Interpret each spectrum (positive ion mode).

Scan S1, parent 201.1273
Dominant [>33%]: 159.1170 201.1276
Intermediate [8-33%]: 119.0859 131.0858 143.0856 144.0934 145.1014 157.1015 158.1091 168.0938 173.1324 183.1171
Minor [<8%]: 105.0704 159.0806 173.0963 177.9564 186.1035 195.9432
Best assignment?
Ion formula C14H17O+; adduct and structure open. Observed at 409 s.
Peak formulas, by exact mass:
  201.1276 precursor
  183.1171 C14H15+
  173.1324 C13H17+
  173.0963 C12H13O+
  168.0938 C13H12+•
  159.1170 C12H15+
  159.0806 C11H11O+
  157.1015 C12H13+
  145.1014 C11H13+
  143.0856 C11H11+
  131.0858 C10H11+
  119.0859 C9H11+
  105.0704 C8H9+

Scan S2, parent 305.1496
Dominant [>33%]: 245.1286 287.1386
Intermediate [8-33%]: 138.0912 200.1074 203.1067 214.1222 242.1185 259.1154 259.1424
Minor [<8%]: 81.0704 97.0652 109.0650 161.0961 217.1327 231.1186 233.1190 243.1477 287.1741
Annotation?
Ion C16H21N2O4+, likely [M+H]+ of C16H20N2O4; structure open. Observed at 368 s.
Peak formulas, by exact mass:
  245.1286 C14H17N2O2+
  242.1185 C15H16NO2+
  203.1067 C13H15O2+
  200.1074 C13H14NO+
  161.0961 C11H13O+
  138.0912 C8H12NO+
  109.0650 C7H9O+
  97.0652 C6H9O+
Candidates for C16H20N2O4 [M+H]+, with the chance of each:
  CCC1=C(C=C2NC(=O)C(CCC(=O)O)=C2C)NC(=O)C1C, p=0.14
  CCC1C(=O)NC(C=C2NC(=O)C(CCC(=O)O)=C2C)=C1C, p=0.14
  not listed, p=0.72

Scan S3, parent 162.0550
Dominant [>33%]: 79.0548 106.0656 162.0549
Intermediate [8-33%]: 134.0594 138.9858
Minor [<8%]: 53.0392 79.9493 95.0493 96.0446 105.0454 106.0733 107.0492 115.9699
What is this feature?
Ion formula C9H8NO2+; adduct and structure open. Observed at 425 s.
Peak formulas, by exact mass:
  162.0549 precursor
  107.0492 C7H7O+
  106.0656 C7H8N+
  95.0493 C6H7O+
  79.0548 C6H7+
  53.0392 C4H5+

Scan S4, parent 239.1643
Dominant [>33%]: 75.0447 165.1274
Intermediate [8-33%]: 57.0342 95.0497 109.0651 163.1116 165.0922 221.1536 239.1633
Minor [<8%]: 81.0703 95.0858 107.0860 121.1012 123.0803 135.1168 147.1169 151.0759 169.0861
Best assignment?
Ion formula C14H23O3+; adduct and structure open. Observed at 404 s.
Peak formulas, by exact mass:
  239.1633 precursor
  221.1536 C14H21O2+
  169.0861 C9H13O3+
  165.1274 C11H17O+
  165.0922 C10H13O2+
  163.1116 C11H15O+
  151.0759 C9H11O2+
  147.1169 C11H15+
  135.1168 C10H15+
  121.1012 C9H13+
  109.0651 C7H9O+
  107.0860 C8H11+
  95.0497 C6H7O+
  81.0703 C6H9+
  75.0447 C3H7O2+
  57.0342 C3H5O+

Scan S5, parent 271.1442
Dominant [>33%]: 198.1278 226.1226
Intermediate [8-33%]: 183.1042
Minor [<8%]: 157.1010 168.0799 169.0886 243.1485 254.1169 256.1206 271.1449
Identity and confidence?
Ion C16H19N2O2+, likely [M+H]+ of C16H18N2O2; structure open. Observed at 371 s.
Peak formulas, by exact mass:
  271.1449 precursor
  226.1226 C15H16NO+
  198.1278 C14H16N+
  183.1042 C13H13N+•
  157.1010 C12H13+
Candidates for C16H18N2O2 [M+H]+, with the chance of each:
  CC1=CC(C)(C)N2C(=O)C(NC=O)c3cc(C)cc1c32, p=0.07
  CC(=CCc1ccc2c(c1)NC(=O)C2=C(C)C)C(N)=O, p=0.07
  CC1=CC(C)(C)N2C(=O)C(NC=O)c3c(C)ccc1c32, p=0.07
  not listed, p=0.79

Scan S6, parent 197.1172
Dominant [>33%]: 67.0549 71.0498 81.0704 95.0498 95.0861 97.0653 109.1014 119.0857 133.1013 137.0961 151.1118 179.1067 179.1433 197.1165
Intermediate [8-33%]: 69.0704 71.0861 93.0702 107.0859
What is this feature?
Ion formula C11H17O3+; adduct and structure open. Observed at 436 s.
Peak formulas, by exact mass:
  197.1165 precursor
  179.1067 C11H15O2+
  151.1118 C10H15O+
  137.0961 C9H13O+
  133.1013 C10H13+
  119.0857 C9H11+
  109.1014 C8H13+
  107.0859 C8H11+
  97.0653 C6H9O+
  95.0861 C7H11+
  95.0498 C6H7O+
  93.0702 C7H9+
  81.0704 C6H9+
  71.0861 C5H11+
  71.0498 C4H7O+
  69.0704 C5H9+
  67.0549 C5H7+

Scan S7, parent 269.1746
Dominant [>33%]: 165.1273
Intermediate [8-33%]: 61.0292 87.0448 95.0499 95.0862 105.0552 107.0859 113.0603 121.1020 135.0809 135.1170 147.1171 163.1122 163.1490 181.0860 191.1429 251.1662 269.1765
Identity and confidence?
Ion formula C15H25O4+; adduct and structure open. Observed at 435 s.
Peak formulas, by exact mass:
  269.1765 precursor
  191.1429 C13H19O+
  181.0860 C10H13O3+
  165.1273 C11H17O+
  163.1490 C12H19+
  163.1122 C11H15O+
  147.1171 C11H15+
  135.1170 C10H15+
  135.0809 C9H11O+
  121.1020 C9H13+
  113.0603 C6H9O2+
  107.0859 C8H11+
  105.0552 C4H9O3+
  95.0862 C7H11+
  95.0499 C6H7O+
  87.0448 C4H7O2+
  61.0292 C2H5O2+

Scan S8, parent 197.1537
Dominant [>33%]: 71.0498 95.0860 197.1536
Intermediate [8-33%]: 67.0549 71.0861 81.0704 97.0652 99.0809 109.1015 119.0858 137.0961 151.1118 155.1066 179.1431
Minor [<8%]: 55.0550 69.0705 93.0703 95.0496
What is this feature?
Ion formula C12H21O2+; adduct and structure open. Observed at 438 s.
Peak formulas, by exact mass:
  197.1536 precursor
  179.1431 C12H19O+
  155.1066 C9H15O2+
  151.1118 C10H15O+
  137.0961 C9H13O+
  119.0858 C9H11+
  109.1015 C8H13+
  99.0809 C6H11O+
  97.0652 C6H9O+
  95.0860 C7H11+
  95.0496 C6H7O+
  93.0703 C7H9+
  81.0704 C6H9+
  71.0861 C5H11+
  71.0498 C4H7O+
  69.0705 C5H9+
  67.0549 C5H7+
  55.0550 C4H7+

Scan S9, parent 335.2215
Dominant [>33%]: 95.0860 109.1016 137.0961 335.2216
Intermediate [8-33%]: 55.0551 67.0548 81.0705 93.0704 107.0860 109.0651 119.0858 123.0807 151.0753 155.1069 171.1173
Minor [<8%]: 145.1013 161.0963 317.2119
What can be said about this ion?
Ion C20H31O4+, likely [M+H]+ of C20H30O4; structure open. Observed at 362 s.
Peak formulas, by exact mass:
  335.2216 precursor
  317.2119 C20H29O3+
  171.1173 C13H15+
  161.0963 C11H13O+
  155.1069 C9H15O2+
  151.0753 C9H11O2+
  145.1013 C11H13+
  137.0961 C9H13O+
  123.0807 C8H11O+
  119.0858 C9H11+
  109.1016 C8H13+
  109.0651 C7H9O+
  107.0860 C8H11+
  95.0860 C7H11+
  93.0704 C7H9+
  81.0705 C6H9+
  67.0548 C5H7+
  55.0551 C4H7+

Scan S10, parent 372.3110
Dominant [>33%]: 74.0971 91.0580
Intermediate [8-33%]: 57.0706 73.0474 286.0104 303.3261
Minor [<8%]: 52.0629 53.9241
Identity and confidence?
Ion formula C21H42NO4+; adduct and structure open. Observed at 392 s.
Peak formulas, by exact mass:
  74.0971 C4H12N+
  57.0706 C4H9+

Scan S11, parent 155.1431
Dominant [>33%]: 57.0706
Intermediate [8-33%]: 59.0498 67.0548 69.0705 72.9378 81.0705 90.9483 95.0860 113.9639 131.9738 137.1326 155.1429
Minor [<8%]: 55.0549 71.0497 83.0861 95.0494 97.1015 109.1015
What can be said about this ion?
Ion C10H19O+, likely [M+H]+ of C10H18O; structure open. Observed at 410 s.
Peak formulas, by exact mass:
  155.1429 precursor
  137.1326 C10H17+
  109.1015 C8H13+
  97.1015 C7H13+
  95.0860 C7H11+
  83.0861 C6H11+
  81.0705 C6H9+
  71.0497 C4H7O+
  69.0705 C5H9+
  67.0548 C5H7+
  59.0498 C3H7O+
  57.0706 C4H9+
  55.0549 C4H7+

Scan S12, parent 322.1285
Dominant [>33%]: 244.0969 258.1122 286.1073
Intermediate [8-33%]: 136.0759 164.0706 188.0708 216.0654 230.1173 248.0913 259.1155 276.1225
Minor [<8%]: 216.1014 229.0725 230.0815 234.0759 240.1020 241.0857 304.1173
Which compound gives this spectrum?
Ion C16H20NO6+, likely [M+H]+ of C16H19NO6; structure open. Observed at 402 s.
Peak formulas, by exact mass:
  286.1073 C16H16NO4+
  244.0969 C14H14NO3+
  234.0759 C12H12NO4+
  230.1173 C14H16NO2+
  230.0815 C13H12NO3+
  216.0654 C12H10NO3+
  188.0708 C11H10NO2+
  164.0706 C9H10NO2+
  136.0759 C8H10NO+

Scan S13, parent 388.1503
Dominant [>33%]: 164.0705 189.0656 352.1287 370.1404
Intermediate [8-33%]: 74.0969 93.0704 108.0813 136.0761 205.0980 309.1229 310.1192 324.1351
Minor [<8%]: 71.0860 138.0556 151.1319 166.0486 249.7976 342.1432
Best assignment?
Ion C19H22N3O6+, likely [M+H]+ of C19H21N3O6; structure open. Observed at 415 s.
Peak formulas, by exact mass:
  370.1404 C19H20N3O5+
  324.1351 C18H18N3O3+
  310.1192 C17H16N3O3+
  205.0980 C11H13N2O2+
  189.0656 C10H9N2O2+
  164.0705 C9H10NO2+
  138.0556 C7H8NO2+
  136.0761 C8H10NO+
  108.0813 C7H10N+
  93.0704 C7H9+
  74.0969 C4H12N+
  71.0860 C5H11+

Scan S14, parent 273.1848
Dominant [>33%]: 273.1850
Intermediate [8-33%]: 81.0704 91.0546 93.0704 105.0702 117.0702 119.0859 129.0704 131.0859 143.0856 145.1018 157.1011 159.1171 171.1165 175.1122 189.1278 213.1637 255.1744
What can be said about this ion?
Ion formula C18H25O2+; adduct and structure open. Observed at 442 s.
Peak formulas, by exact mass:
  273.1850 precursor
  255.1744 C18H23O+
  213.1637 C16H21+
  189.1278 C13H17O+
  175.1122 C12H15O+
  171.1165 C13H15+
  159.1171 C12H15+
  157.1011 C12H13+
  145.1018 C11H13+
  143.0856 C11H11+
  131.0859 C10H11+
  129.0704 C10H9+
  119.0859 C9H11+
  117.0702 C9H9+
  105.0702 C8H9+
  93.0704 C7H9+
  91.0546 C7H7+
  81.0704 C6H9+

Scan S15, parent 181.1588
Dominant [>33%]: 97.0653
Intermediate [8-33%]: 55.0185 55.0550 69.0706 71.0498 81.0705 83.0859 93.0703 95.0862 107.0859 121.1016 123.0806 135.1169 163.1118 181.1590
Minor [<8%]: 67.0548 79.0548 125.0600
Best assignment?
Ion formula C12H21O+; adduct and structure open. Observed at 399 s.
Peak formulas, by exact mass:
  181.1590 precursor
  135.1169 C10H15+
  123.0806 C8H11O+
  121.1016 C9H13+
  107.0859 C8H11+
  97.0653 C6H9O+
  95.0862 C7H11+
  93.0703 C7H9+
  83.0859 C6H11+
  81.0705 C6H9+
  79.0548 C6H7+
  71.0498 C4H7O+
  69.0706 C5H9+
  67.0548 C5H7+
  55.0550 C4H7+
  55.0185 C3H3O+
Candidates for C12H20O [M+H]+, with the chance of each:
  2,4-Dodecadienal, CCCCCCCC=CC=CC=O, p=0.13
  dodeca-4,7-dien-6-one, CCCC=CC(=O)C=CCCCC, p=0.06
  not listed, p=0.81

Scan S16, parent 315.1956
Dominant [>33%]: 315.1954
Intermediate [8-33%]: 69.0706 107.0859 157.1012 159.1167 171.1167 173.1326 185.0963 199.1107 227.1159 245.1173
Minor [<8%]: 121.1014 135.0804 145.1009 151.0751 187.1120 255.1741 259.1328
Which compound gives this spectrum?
Ion formula C20H27O3+; adduct and structure open. Observed at 399 s.
Peak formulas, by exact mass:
  315.1954 precursor
  259.1328 C16H19O3+
  255.1741 C18H23O+
  245.1173 C15H17O3+
  187.1120 C13H15O+
  185.0963 C13H13O+
  173.1326 C13H17+
  171.1167 C13H15+
  159.1167 C12H15+
  157.1012 C12H13+
  151.0751 C9H11O2+
  145.1009 C11H13+
  135.0804 C9H11O+
  121.1014 C9H13+
  107.0859 C8H11+
  69.0706 C5H9+

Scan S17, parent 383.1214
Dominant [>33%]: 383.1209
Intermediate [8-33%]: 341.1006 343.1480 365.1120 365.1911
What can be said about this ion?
Ion C18H20N2NaO6+, likely [M+Na]+ of C18H20N2O6; structure open. Another ion of the same compound would help confirm this. Observed at 387 s.
Peak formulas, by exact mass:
  383.1209 precursor
  365.1120 C18H18N2NaO5+
  341.1006 C17H18NaO6+

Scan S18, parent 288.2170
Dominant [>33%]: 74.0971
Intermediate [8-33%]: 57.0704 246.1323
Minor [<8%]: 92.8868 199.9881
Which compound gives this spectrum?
Ion formula C15H30NO4+; adduct and structure open. Observed at 365 s.
Peak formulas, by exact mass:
  74.0971 C4H12N+
  57.0704 C4H9+

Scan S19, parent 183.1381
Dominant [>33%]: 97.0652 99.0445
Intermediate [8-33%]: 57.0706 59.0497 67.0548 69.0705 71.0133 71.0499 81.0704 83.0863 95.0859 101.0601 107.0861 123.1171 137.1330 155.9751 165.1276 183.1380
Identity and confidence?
Ion formula C11H19O2+; adduct and structure open. Observed at 362 s.
Peak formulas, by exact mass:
  183.1380 precursor
  165.1276 C11H17O+
  137.1330 C10H17+
  123.1171 C9H15+
  107.0861 C8H11+
  101.0601 C5H9O2+
  99.0445 C5H7O2+
  97.0652 C6H9O+
  95.0859 C7H11+
  83.0863 C6H11+
  81.0704 C6H9+
  71.0499 C4H7O+
  71.0133 C3H3O2+
  69.0705 C5H9+
  67.0548 C5H7+
  59.0497 C3H7O+
  57.0706 C4H9+

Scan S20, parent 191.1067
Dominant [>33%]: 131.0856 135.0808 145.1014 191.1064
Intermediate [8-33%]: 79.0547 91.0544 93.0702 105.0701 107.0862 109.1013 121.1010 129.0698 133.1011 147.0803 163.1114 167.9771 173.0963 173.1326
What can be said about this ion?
Ion formula C12H15O2+; adduct and structure open. Observed at 394 s.
Peak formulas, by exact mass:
  191.1064 precursor
  173.0963 C12H13O+
  163.1114 C11H15O+
  147.0803 C10H11O+
  145.1014 C11H13+
  135.0808 C9H11O+
  133.1011 C10H13+
  131.0856 C10H11+
  129.0698 C10H9+
  121.1010 C9H13+
  109.1013 C8H13+
  107.0862 C8H11+
  105.0701 C8H9+
  93.0702 C7H9+
  91.0544 C7H7+
  79.0547 C6H7+

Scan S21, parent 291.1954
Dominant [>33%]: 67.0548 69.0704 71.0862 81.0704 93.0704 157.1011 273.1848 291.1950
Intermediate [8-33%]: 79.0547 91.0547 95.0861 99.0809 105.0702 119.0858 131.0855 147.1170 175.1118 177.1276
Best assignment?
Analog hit: Prostaglandin A1 | CCCCCC(O)C=CC1C=CC(=O)C1CCCCCCC(=O)O | [M+H-H2O]+ | delta -28.0313 | -C2H4. That gives C18H27O3+. The formula is firmer than the structure. Observed at 421 s.
Peak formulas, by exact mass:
  291.1950 precursor
  273.1848 C18H25O2+
  175.1118 C12H15O+
  157.1011 C12H13+
  147.1170 C11H15+
  131.0855 C10H11+
  119.0858 C9H11+
  105.0702 C8H9+
  95.0861 C7H11+
  93.0704 C7H9+
  91.0547 C7H7+
  81.0704 C6H9+
  79.0547 C6H7+
  69.0704 C5H9+
  67.0548 C5H7+

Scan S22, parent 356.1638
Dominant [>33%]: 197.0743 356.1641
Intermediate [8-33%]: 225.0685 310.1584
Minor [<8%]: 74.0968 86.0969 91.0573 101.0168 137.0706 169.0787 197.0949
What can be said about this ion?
Ion C16H26N3O4S+, likely [M+H]+ of C16H25N3O4S; structure open. Class: Carboxylic acids and derivatives. Observed at 418 s.
Peak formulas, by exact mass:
  356.1641 precursor
  310.1584 C15H24N3O2S+
  197.0743 C9H13N2OS+
  101.0168 C3H5N2S+
  91.0573 C4H11S+
  74.0968 C4H12N+

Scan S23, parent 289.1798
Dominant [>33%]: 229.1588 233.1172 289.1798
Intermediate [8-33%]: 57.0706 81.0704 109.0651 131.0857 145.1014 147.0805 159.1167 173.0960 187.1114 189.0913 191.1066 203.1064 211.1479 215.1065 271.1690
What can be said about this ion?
Ion formula C18H25O3+; adduct and structure open. Observed at 426 s.
Peak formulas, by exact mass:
  289.1798 precursor
  233.1172 C14H17O3+
  229.1588 C16H21O+
  215.1065 C14H15O2+
  211.1479 C16H19+
  203.1064 C13H15O2+
  191.1066 C12H15O2+
  189.0913 C12H13O2+
  187.1114 C13H15O+
  173.0960 C12H13O+
  159.1167 C12H15+
  147.0805 C10H11O+
  145.1014 C11H13+
  131.0857 C10H11+
  109.0651 C7H9O+
  81.0704 C6H9+
  57.0706 C4H9+

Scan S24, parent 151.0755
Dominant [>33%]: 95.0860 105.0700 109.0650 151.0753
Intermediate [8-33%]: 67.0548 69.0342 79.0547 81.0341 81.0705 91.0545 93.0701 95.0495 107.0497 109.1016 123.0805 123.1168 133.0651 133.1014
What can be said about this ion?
Ion formula C9H11O2+; adduct and structure open. Observed at 404 s.
Peak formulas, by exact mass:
  151.0753 precursor
  133.0651 C9H9O+
  123.0805 C8H11O+
  109.0650 C7H9O+
  107.0497 C7H7O+
  105.0700 C8H9+
  95.0860 C7H11+
  95.0495 C6H7O+
  93.0701 C7H9+
  91.0545 C7H7+
  81.0705 C6H9+
  81.0341 C5H5O+
  79.0547 C6H7+
  69.0342 C4H5O+
  67.0548 C5H7+

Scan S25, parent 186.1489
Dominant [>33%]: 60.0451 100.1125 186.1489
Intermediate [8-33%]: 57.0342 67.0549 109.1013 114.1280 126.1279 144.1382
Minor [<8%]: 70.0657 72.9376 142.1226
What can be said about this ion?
Ion formula C10H20NO2+; adduct and structure open. Observed at 439 s.
Peak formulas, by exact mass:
  186.1489 precursor
  144.1382 C8H18NO+
  142.1226 C8H16NO+
  126.1279 C8H16N+
  114.1280 C7H16N+
  109.1013 C8H13+
  100.1125 C6H14N+
  70.0657 C4H8N+
  67.0549 C5H7+
  60.0451 C2H6NO+
  57.0342 C3H5O+

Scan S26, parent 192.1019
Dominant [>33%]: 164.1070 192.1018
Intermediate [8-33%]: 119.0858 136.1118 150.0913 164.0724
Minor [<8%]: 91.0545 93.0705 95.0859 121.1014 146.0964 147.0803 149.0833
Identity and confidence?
Ion formula C11H14NO2+; adduct and structure open. Observed at 389 s.
Peak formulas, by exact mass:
  192.1018 precursor
  164.1070 C10H14NO+
  150.0913 C9H12NO+
  147.0803 C10H11O+
  136.1118 C9H14N+
  119.0858 C9H11+
  95.0859 C7H11+
  93.0705 C7H9+
  91.0545 C7H7+

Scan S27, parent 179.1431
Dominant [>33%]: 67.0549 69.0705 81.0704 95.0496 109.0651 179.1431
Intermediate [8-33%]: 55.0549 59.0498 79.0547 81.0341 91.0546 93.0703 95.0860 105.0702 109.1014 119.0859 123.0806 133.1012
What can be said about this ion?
Ion formula C12H19O+; adduct and structure open. Observed at 407 s.
Peak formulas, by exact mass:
  179.1431 precursor
  133.1012 C10H13+
  123.0806 C8H11O+
  119.0859 C9H11+
  109.1014 C8H13+
  109.0651 C7H9O+
  105.0702 C8H9+
  95.0860 C7H11+
  95.0496 C6H7O+
  93.0703 C7H9+
  91.0546 C7H7+
  81.0704 C6H9+
  81.0341 C5H5O+
  79.0547 C6H7+
  69.0705 C5H9+
  67.0549 C5H7+
  59.0498 C3H7O+
  55.0549 C4H7+

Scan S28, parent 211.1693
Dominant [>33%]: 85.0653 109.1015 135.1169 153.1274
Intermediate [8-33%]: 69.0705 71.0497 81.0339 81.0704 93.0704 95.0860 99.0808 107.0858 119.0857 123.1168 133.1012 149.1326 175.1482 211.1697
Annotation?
Ion C13H23O2+, likely [M+H]+ of C13H22O2; structure open. Observed at 420 s.
Peak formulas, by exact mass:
  211.1697 precursor
  175.1482 C13H19+
  153.1274 C10H17O+
  149.1326 C11H17+
  135.1169 C10H15+
  133.1012 C10H13+
  123.1168 C9H15+
  109.1015 C8H13+
  107.0858 C8H11+
  99.0808 C6H11O+
  95.0860 C7H11+
  93.0704 C7H9+
  85.0653 C5H9O+
  81.0704 C6H9+
  81.0339 C5H5O+
  71.0497 C4H7O+
  69.0705 C5H9+

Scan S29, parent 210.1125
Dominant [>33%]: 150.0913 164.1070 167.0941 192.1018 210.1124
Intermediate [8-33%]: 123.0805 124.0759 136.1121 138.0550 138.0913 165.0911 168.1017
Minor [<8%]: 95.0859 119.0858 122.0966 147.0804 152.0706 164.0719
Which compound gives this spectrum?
Ion C11H16NO3+, likely [M+H]+ of C11H15NO3; structure open. Observed at 389 s.
Peak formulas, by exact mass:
  210.1124 precursor
  192.1018 C11H14NO2+
  168.1017 C9H14NO2+
  167.0941 C9H13NO2+•
  165.0911 C10H13O2+
  164.1070 C10H14NO+
  164.0719 C9H10NO2+
  152.0706 C8H10NO2+
  150.0913 C9H12NO+
  147.0804 C10H11O+
  138.0913 C8H12NO+
  138.0550 C7H8NO2+
  136.1121 C9H14N+
  124.0759 C7H10NO+
  123.0805 C8H11O+
  122.0966 C8H12N+
  119.0858 C9H11+
  95.0859 C7H11+

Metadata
Sample origin: Synechococcus sp. PCC 7502
Mass spectrometer: Q Exactive HF
Run details: extract: solid phase extraction; setting: shaking flask culture; material: culture supernatant
Data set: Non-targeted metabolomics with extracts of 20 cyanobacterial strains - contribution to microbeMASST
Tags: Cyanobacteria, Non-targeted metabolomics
